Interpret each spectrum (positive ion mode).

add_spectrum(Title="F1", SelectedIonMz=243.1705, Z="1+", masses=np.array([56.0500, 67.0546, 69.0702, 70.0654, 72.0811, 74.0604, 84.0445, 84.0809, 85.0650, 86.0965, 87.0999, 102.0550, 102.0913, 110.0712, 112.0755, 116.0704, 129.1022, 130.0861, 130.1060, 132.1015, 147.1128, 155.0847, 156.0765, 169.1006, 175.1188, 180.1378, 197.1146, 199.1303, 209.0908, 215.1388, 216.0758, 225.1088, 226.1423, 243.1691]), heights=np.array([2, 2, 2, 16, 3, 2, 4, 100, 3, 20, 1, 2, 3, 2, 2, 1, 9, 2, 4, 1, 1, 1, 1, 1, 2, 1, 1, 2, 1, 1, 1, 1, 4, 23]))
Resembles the [M+H]+ spectrum of ValylIsoleucine (CCC(C)C(NC(=O)C(N)C(C)C)C(=O)O, m/z 231.1703); the precursor differs by +C. Formula C12H22N2O3, [M+H]+. Treat the relationship as a lead only. It comes off at 3.3 min.
Assigned peaks: 243.1691 C12H23N2O3+ (precursor); 132.1015 C6H14NO2+ (loss of C6H9NO); 129.1022 C6H13N2O+ (loss of C6H10O2); 116.0704 C5H10NO2+ (loss of C7H13NO); 86.0965 C5H12N+ (loss of C7H11NO3); 84.0809 C5H10N+ (loss of C7H13NO3); 74.0604 C3H8NO+ (loss of C9H15NO2); 72.0811 C4H10N+ (loss of C8H13NO3); 70.0654 C4H8N+ (loss of C8H15NO3); 67.0546 C5H7+ (loss of C7H16N2O3)

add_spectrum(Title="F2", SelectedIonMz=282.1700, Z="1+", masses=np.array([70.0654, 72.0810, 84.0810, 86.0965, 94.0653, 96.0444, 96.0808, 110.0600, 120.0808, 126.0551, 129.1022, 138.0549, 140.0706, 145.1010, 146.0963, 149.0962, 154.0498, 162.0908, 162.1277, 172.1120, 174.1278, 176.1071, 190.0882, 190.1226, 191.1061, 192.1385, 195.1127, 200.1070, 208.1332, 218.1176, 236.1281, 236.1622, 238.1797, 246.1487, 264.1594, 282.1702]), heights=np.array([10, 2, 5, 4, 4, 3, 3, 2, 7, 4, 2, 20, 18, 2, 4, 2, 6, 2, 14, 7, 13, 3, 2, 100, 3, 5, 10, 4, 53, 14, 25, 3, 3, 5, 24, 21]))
Composition C15H24NO4+; not identified further. It comes off at 3.3 min.
Assigned peaks: 282.1702 C15H24NO4+ (precursor); 264.1594 C15H22NO3+ (loss of H2O); 246.1487 C15H20NO2+ (loss of 2 H2O); 236.1281 C13H18NO3+ (loss of C2H6O); 218.1176 C13H16NO2+ (loss of C2H8O2); 208.1332 C12H18NO2+ (loss of C3H6O2); 192.1385 C12H18NO+ (loss of C3H6O3); 190.1226 C12H16NO+ (loss of C3H8O3); 174.1278 C12H16N+ (loss of C3H8O4); 172.1120 C12H14N+ (loss of C3H10O4); 162.1277 C11H16N+ (loss of C4H8O4); 154.0498 C7H8NO3+ (loss of C8H16O); 140.0706 C7H10NO2+ (loss of C8H14O2); 138.0549 C7H8NO2+ (loss of C8H16O2); 120.0808 C8H10N+ (loss of C7H14O4); 86.0965 C5H12N+ (loss of C10H12O4); 84.0810 C5H10N+ (loss of C10H14O4); 70.0654 C4H8N+

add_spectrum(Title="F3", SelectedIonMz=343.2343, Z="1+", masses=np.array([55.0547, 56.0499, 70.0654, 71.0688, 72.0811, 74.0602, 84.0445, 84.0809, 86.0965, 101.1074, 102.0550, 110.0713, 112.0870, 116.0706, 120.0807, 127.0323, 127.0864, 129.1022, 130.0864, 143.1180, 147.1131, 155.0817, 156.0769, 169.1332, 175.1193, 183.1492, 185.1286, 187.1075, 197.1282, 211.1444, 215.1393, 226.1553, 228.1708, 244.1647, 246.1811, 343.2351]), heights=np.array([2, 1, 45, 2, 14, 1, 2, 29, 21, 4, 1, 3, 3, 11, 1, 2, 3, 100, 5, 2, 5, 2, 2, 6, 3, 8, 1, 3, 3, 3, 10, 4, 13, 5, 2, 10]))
Ion C16H31N4O4+, likely [M+H]+ of C16H30N4O4; structure open. Class: Carboxylic acids and derivatives. It comes off at 3.2 min.
Candidates for C16H30N4O4 [M+H]+, with the chance of each: Lys-Val-Pro, CC(C)C(NC(=O)C(N)CCCCN)C(=O)N1CCCC1C(=O)O 38%; Val-Lys-Pro, CC(C)C(N)C(=O)NC(CCCCN)C(=O)N1CCCC1C(=O)O 3%; not listed 59%
Assigned peaks: 343.2351 C16H31N4O4+ (precursor); 244.1647 C11H22N3O3+ (loss of C5H9NO); 228.1708 C11H22N3O2+ (loss of C5H9NO2); 215.1393 C10H19N2O3+ (loss of C6H12N2O); 183.1492 C10H19N2O+ (loss of C6H12N2O3); 169.1332 C9H17N2O+ (loss of C7H14N2O3); 147.1131 C6H15N2O2+ (loss of C10H16N2O2); 130.0864 C6H12NO2+; 129.1022 C6H13N2O+; 116.0706 C5H10NO2+; 86.0965 C5H12N+; 84.0809 C5H10N+; 72.0811 C4H10N+; 70.0654 C4H8N+

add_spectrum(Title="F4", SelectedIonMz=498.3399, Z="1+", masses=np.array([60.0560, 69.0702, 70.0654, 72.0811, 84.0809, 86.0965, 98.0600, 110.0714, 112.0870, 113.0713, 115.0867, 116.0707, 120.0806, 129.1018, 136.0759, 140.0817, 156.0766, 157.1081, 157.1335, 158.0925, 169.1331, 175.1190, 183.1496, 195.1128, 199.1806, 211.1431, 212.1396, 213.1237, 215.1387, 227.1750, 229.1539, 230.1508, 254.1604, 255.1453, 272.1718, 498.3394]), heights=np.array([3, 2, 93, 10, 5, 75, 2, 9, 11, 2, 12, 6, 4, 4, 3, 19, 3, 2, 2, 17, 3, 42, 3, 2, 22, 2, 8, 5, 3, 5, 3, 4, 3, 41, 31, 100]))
Composition C23H44N7O5+; not identified further. Class: Polypeptides. It comes off at 3.3 min.
Assigned peaks: 498.3394 C23H44N7O5+ (precursor); 272.1718 C11H22N5O3+; 255.1453 C11H19N4O3+; 227.1750 C12H23N2O2+; 213.1237 C10H17N2O3+; 212.1396 C10H18N3O2+; 199.1806 C11H23N2O+; 175.1190 C6H15N4O2+; 158.0925 C6H12N3O2+; 140.0817 C6H10N3O+; 129.1018 C6H13N2O+; 120.0806 C8H10N+; 116.0707 C5H10NO2+; 115.0867 C5H11N2O+; 112.0870 C5H10N3+; 110.0714 C5H8N3+; 86.0965 C5H12N+; 84.0809 C5H10N+; 72.0811 C4H10N+; 70.0654 C4H8N+

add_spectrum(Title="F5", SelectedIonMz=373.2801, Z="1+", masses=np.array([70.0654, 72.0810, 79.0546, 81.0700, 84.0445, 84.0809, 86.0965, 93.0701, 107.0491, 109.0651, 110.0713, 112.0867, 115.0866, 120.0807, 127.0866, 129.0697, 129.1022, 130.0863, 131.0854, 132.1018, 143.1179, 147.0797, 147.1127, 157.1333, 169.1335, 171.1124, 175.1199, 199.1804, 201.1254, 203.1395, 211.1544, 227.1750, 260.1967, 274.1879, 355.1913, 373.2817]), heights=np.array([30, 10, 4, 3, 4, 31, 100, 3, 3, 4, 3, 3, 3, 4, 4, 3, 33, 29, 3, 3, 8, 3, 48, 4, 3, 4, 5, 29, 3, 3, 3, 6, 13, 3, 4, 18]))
[M+H]+ of C18H36N4O4. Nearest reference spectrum isoleucylisoleucyllysine, CCC(C)C(N)C(=O)NC(C(=O)NC(CCCCN)C(=O)O)C(C)CC; the fit is partial, so an isomer is as likely. It comes off at 3.3 min.
Assigned peaks: 373.2817 C18H37N4O4+ (precursor); 260.1967 C12H26N3O3+ (loss of C6H11NO); 227.1750 C12H23N2O2+ (loss of C6H14N2O2); 199.1804 C11H23N2O+ (loss of C7H14N2O3); 147.1127 C6H15N2O2+; 131.0854 C10H11+; 130.0863 C6H12NO2+; 129.1022 C6H13N2O+; 120.0807 C8H10N+; 110.0713 C5H8N3+; 86.0965 C5H12N+; 84.0809 C5H10N+; 84.0445 C4H6NO+; 72.0810 C4H10N+; 70.0654 C4H8N+

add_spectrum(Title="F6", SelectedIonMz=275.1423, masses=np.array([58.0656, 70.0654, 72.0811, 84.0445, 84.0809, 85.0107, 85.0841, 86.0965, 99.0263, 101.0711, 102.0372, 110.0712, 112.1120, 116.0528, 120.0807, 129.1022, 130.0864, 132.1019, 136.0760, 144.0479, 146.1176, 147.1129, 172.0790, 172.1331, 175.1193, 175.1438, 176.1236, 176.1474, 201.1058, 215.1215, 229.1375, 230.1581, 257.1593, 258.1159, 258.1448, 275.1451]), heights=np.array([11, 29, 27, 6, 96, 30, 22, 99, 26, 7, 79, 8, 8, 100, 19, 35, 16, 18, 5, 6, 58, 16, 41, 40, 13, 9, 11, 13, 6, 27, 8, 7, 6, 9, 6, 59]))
Unassigned. It comes off at 3.2 min.

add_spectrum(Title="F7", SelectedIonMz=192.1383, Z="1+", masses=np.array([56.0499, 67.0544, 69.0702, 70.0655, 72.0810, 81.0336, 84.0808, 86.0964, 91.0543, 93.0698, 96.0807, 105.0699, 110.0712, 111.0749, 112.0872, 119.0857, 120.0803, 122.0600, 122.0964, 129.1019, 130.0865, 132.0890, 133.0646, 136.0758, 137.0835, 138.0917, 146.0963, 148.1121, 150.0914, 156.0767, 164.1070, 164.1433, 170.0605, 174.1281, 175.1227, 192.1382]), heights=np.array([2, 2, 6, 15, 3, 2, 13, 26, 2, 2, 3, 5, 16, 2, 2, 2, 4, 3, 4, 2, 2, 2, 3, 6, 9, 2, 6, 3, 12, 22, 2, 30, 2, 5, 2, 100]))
Composition C12H18NO+; not identified further. It comes off at 3.2 min.
Assigned peaks: 192.1382 C12H18NO+ (precursor); 174.1281 C12H16N+ (loss of H2O); 164.1433 C11H18N+ (loss of CO); 164.1070 C10H14NO+ (loss of C2H4); 150.0914 C9H12NO+ (loss of C3H6); 148.1121 C10H14N+ (loss of C2H4O); 146.0963 C10H12N+ (loss of C2H6O); 138.0917 C8H12NO+ (loss of C4H6); 137.0835 C8H11NO+•; 136.0758 C8H10NO+ (loss of C4H8); 133.0646 C9H9O+ (loss of C3H9N); 122.0964 C8H12N+ (loss of C4H6O); 122.0600 C7H8NO+ (loss of C5H10); 120.0803 C8H10N+ (loss of C4H8O); 119.0857 C9H11+ (loss of C3H7NO); 105.0699 C8H9+ (loss of C4H9NO); 96.0807 C6H10N+ (loss of C6H8O); 93.0698 C7H9+ (loss of C5H9NO); 91.0543 C7H7+ (loss of C5H11NO); 86.0964 C5H12N+ (loss of C7H6O); 84.0808 C5H10N+ (loss of C7H8O); 81.0336 C5H5O+ (loss of C7H13N); 72.0810 C4H10N+ (loss of C8H8O); 70.0655 C4H8N+ (loss of C8H10O); 69.0702 C5H9+ (loss of C7H9NO); 67.0544 C5H7+ (loss of C7H11NO); 56.0499 C3H6N+ (loss of C9H12O)

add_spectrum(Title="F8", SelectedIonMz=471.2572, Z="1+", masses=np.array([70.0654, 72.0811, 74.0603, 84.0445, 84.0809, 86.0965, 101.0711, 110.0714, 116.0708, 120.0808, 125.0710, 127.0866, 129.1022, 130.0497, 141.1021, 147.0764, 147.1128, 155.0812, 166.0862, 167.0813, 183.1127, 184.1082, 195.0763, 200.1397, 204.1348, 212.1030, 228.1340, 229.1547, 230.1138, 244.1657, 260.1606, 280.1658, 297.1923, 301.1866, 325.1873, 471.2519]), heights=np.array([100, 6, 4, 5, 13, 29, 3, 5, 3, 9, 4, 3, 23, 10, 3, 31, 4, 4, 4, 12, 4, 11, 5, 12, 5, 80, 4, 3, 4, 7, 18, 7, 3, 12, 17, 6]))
Ion C20H35N6O7+, likely [M+H]+ of C20H34N6O7; structure open. Class: Polypeptides. It comes off at 3.3 min.
Candidates for C20H34N6O7 [M+H]+, with the chance of each: CCC(C)C(NC(=O)C(CC(N)=O)NC(=O)C1CCCN1)C(=O)NC(CCC(N)=O)C(=O)O (in silico) 7%; CC(C)CC(NC(=O)C(CC(N)=O)NC(=O)C1CCCN1)C(=O)NC(CCC(N)=O)C(=O)O (in silico) 4%; not listed 89%
Assigned peaks: 471.2519 C20H35N6O7+ (precursor); 325.1873 C15H25N4O4+ (loss of C5H10N2O3); 301.1866 C13H25N4O4+ (loss of C7H10N2O3); 280.1658 C14H22N3O3+ (loss of C6H13N3O4); 260.1606 C11H22N3O4+; 244.1657 C11H22N3O3+; 212.1030 C9H14N3O3+; 204.1348 C8H18N3O3+; 200.1397 C9H18N3O2+; 195.0763 C9H11N2O3+; 184.1082 C8H14N3O2+; 167.0813 C8H11N2O2+; 147.0764 C5H11N2O3+; 130.0497 C5H8NO3+; 129.1022 C6H13N2O+; 120.0808 C8H10N+; 110.0714 C5H8N3+; 86.0965 C5H12N+; 84.0809 C5H10N+; 84.0445 C4H6NO+; 72.0811 C4H10N+; 70.0654 C4H8N+

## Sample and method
Source given for the study: environmental samples
Acquired on: Q Exactive
Run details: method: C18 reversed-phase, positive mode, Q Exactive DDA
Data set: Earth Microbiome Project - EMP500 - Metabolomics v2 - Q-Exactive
